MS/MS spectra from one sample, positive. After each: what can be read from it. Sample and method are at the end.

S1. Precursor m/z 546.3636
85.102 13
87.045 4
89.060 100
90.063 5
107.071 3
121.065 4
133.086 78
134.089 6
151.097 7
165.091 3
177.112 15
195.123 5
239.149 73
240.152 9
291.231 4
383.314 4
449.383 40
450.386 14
Likely formula C25H52O9S ([M+NH4]+, ion C25H56NO9S+). Class: Organic sulfuric acids and derivatives. It comes off at 371 s.
Ranked candidates for C25H52O9S [M+NH4]+: CCCCCCCCCCCCCCCOCCOCCOCCOCCOCCOS(=O)(=O)O: 0.47; something else: 0.53
Peak assignments: 449.383 = C25H53O6+ (H3NO3S lost); 239.149 = C10H23O6+; 195.123 = C8H19O5+; 151.097 = C6H15O4+; 89.060 = C4H9O2+; 85.102 = C6H13+

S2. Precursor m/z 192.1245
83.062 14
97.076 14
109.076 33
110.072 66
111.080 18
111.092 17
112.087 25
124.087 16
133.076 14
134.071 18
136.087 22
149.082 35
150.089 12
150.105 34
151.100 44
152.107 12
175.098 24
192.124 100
The ion is C9H14N5+. It comes off at 399 s.
Peak assignments: 192.124 = C9H14N5+ (precursor); 175.098 = C9H11N4+ (NH3 lost); 150.089 = C7H10N4+•; 149.082 = C7H9N4+ (C2H5N lost); 136.087 = C7H10N3+ (C2H4N2 lost); 134.071 = C7H8N3+ (C2H6N2 lost); 124.087 = C6H10N3+ (C3H4N2 lost); 112.087 = C5H10N3+ (C4H4N2 lost); 111.092 = C6H11N2+ (C3H3N3 lost); 110.072 = C5H8N3+ (C4H6N2 lost); 109.076 = C6H9N2+ (C3H5N3 lost); 97.076 = C5H9N2+ (C4H5N3 lost)

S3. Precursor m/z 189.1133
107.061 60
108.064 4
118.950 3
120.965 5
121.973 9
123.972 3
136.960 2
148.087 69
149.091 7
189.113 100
The ion is C10H13N4+. It comes off at 467 s.
Peak assignments: 189.113 = C10H13N4+ (precursor); 148.087 = C8H10N3+ (C2H3N lost); 107.061 = C6H7N2+ (C4H6N2 lost)

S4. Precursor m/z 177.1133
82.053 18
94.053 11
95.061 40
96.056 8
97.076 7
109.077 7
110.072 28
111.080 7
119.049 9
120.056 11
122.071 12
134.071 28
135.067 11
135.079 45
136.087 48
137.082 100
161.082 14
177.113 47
The ion is C9H13N4+. It comes off at 421 s.
Peak assignments: 161.082 = C8H9N4+ (CH4 lost); 137.082 = C6H9N4+ (C3H4 lost); 136.087 = C7H10N3+ (C2H3N lost); 135.079 = C7H9N3+•; 135.067 = C6H7N4+ (C3H6 lost); 134.071 = C7H8N3+ (C2H5N lost); 122.071 = C6H8N3+ (C3H5N lost); 120.056 = C6H6N3+ (C3H7N lost); 110.072 = C5H8N3+ (C4H5N lost); 109.077 = C6H9N2+ (C3H4N2 lost); 97.076 = C5H9N2+ (C4H4N2 lost); 96.056 = C4H6N3+ (C5H7N lost); 95.061 = C5H7N2+ (C4H6N2 lost); 94.053 = C5H6N2+•

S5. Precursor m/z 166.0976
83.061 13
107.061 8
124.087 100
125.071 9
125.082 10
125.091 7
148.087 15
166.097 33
The ion is C8H12N3O+. It comes off at 466 s.
Peak assignments: 166.097 = C8H12N3O+ (precursor); 148.087 = C8H10N3+ (H2O lost); 125.071 = C6H9N2O+ (C2H3N lost); 124.087 = C6H10N3+ (C2H2O lost); 107.061 = C6H7N2+ (C2H5NO lost); 83.061 = C4H7N2+ (C4H5NO lost)

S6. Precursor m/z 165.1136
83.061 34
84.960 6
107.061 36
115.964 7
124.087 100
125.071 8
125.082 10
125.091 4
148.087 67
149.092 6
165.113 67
The ion is C8H13N4+. It comes off at 467 s.
Peak assignments: 165.113 = C8H13N4+ (precursor); 148.087 = C8H10N3+ (NH3 lost); 125.082 = C5H9N4+ (C3H4 lost); 124.087 = C6H10N3+ (C2H3N lost); 107.061 = C6H7N2+ (C2H6N2 lost); 83.061 = C4H7N2+ (C4H6N2 lost)

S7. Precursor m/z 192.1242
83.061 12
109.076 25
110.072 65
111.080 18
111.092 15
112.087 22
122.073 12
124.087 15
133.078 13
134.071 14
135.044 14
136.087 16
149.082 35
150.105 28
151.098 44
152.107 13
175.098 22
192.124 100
The ion is C9H14N5+. It comes off at 424 s.
Peak assignments: 192.124 = C9H14N5+ (precursor); 175.098 = C9H11N4+ (NH3 lost); 151.098 = C7H11N4+ (C2H3N lost); 149.082 = C7H9N4+ (C2H5N lost); 136.087 = C7H10N3+ (C2H4N2 lost); 134.071 = C7H8N3+ (C2H6N2 lost); 124.087 = C6H10N3+ (C3H4N2 lost); 112.087 = C5H10N3+ (C4H4N2 lost); 111.092 = C6H11N2+ (C3H3N3 lost); 110.072 = C5H8N3+ (C4H6N2 lost); 109.076 = C6H9N2+ (C3H5N3 lost); 83.061 = C4H7N2+

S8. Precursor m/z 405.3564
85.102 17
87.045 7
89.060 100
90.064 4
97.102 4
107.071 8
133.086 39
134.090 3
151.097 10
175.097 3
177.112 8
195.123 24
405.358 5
The ion is C23H49O5+. It comes off at 373 s.
Peak assignments: 405.358 = C23H49O5+ (precursor); 195.123 = C8H19O5+; 151.097 = C6H15O4+; 107.071 = C4H11O3+; 97.102 = C7H13+; 87.045 = C4H7O2+; 85.102 = C6H13+

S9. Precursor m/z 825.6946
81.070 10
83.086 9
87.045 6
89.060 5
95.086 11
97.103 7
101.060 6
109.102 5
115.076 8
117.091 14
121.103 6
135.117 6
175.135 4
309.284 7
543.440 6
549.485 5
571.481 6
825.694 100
Ion formula probably C51H94NaO6+. It comes off at 448 s.
Peak assignments: 825.694 = C51H94NaO6+ (precursor); 549.485 = C33H66NaO4+; 135.117 = C10H15+; 117.091 = C6H13O2+; 115.076 = C6H11O2+; 109.102 = C8H13+; 101.060 = C5H9O2+; 95.086 = C7H11+; 87.045 = C4H7O2+; 83.086 = C6H11+; 81.070 = C6H9+

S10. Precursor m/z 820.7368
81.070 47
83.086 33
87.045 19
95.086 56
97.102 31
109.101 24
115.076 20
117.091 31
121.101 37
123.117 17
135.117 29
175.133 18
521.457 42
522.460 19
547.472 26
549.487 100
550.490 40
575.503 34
triacylglycerol; TG 48:2; C51H94O6; [M+NH4]+. It comes off at 424 s.
Peak assignments: 575.503 = C37H67O4+; 549.487 = C35H65O4+; 547.472 = C35H63O4+; 521.457 = C33H61O4+; 175.133 = C9H19O3+; 135.117 = C10H15+; 123.117 = C9H15+; 121.101 = C9H13+; 117.091 = C6H13O2+; 115.076 = C6H11O2+; 109.101 = C8H13+; 97.102 = C7H13+; 95.086 = C7H11+; 87.045 = C4H7O2+; 83.086 = C6H11+; 81.070 = C6H9+

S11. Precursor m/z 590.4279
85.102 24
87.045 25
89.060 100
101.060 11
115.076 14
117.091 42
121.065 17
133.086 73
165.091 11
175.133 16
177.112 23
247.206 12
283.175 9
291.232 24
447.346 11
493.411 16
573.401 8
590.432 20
Ion formula probably C31H60NO9+. Class: Phenol ethers. It comes off at 366 s.
Ranked candidates for C31H56O9 [M+NH4]+: CCCCCCCCCc1ccc(OCCOCCOCCOCCOCCOCCOCCOCCO)cc1: 0.48; something else: 0.52
Peak assignments: 590.432 = C31H60NO9+ (precursor); 573.401 = C31H57O9+ (NH3 lost); 493.411 = C27H57O7+ (C4H3NO2 lost); 447.346 = C28H47O4+; 291.232 = C19H31O2+; 283.175 = C12H27O7+; 247.206 = C17H27O+; 175.133 = C9H19O3+; 165.091 = C10H13O2+; 121.065 = C8H9O+; 117.091 = C6H13O2+; 115.076 = C6H11O2+; 101.060 = C5H9O2+; 87.045 = C4H7O2+; 85.102 = C6H13+

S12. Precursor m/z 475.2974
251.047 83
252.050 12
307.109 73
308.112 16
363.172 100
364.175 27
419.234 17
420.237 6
Likely formula C28H43O4P ([M+H]+, ion C28H44O4P+). It comes off at 384 s.
Ranked candidates for C28H43O4P [M+H]+: bis(2,4-ditert-butylphenyl) hydrogen phosphate, CC(C)(C)c1ccc(OP(=O)(O)Oc2ccc(C(C)(C)C)cc2C(C)(C)C)c(C(C)(C)C)c1: 0.30; bis(2,6-ditert-butylphenyl) hydrogen phosphate, CC(C)(C)c1cccc(C(C)(C)C)c1OP(=O)(O)Oc1c(C(C)(C)C)cccc1C(C)(C)C: 0.07; CC(C)(C)CC(C)(C)c1ccc(OP(=O)(O)Oc2ccc(C(C)(C)CC(C)(C)C)cc2)cc1: 0.04; bis(3,5-ditert-butylphenyl) hydrogen phosphate, CC(C)(C)c1cc(OP(=O)(O)Oc2cc(C(C)(C)C)cc(C(C)(C)C)c2)cc(C(C)(C)C)c1: 0.03; something else: 0.56
Peak assignments: 419.234 = C24H36O4P+ (C4H8 lost); 363.172 = C20H28O4P+; 307.109 = C16H20O4P+; 251.047 = C12H12O4P+

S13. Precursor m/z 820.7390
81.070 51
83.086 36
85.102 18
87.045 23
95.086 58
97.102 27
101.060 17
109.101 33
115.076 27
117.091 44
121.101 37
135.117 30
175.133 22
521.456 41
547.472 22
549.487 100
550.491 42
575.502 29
Lipid: TG 48:2 (C51H94O6, [M+NH4]+). Only the total of carbons and double bonds is known. It comes off at 386 s.
Peak assignments: 575.502 = C37H67O4+; 549.487 = C35H65O4+; 547.472 = C35H63O4+; 521.456 = C33H61O4+; 175.133 = C9H19O3+; 135.117 = C10H15+; 121.101 = C9H13+; 117.091 = C6H13O2+; 115.076 = C6H11O2+; 109.101 = C8H13+; 101.060 = C5H9O2+; 97.102 = C7H13+; 95.086 = C7H11+; 87.045 = C4H7O2+; 85.102 = C6H13+; 83.086 = C6H11+; 81.070 = C6H9+

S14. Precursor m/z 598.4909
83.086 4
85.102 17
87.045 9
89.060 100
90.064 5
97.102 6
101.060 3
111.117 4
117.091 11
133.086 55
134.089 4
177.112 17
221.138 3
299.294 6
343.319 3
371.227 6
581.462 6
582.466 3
The ion is C31H68NO9+. Class: Organooxygen compounds. It comes off at 376 s.
Peak assignments: 581.462 = C31H65O9+ (NH3 lost); 371.227 = C16H35O9+; 299.294 = C19H39O2+; 117.091 = C6H13O2+; 97.102 = C7H13+; 87.045 = C4H7O2+; 85.102 = C6H13+; 83.086 = C6H11+

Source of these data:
Sample origin: Homo sapiens
Mass spectrometer: Q Exactive
Study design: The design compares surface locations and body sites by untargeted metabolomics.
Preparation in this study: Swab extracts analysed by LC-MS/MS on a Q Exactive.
Material: skin swab
Area: right
Title: MS Human habitat Group 3
Repository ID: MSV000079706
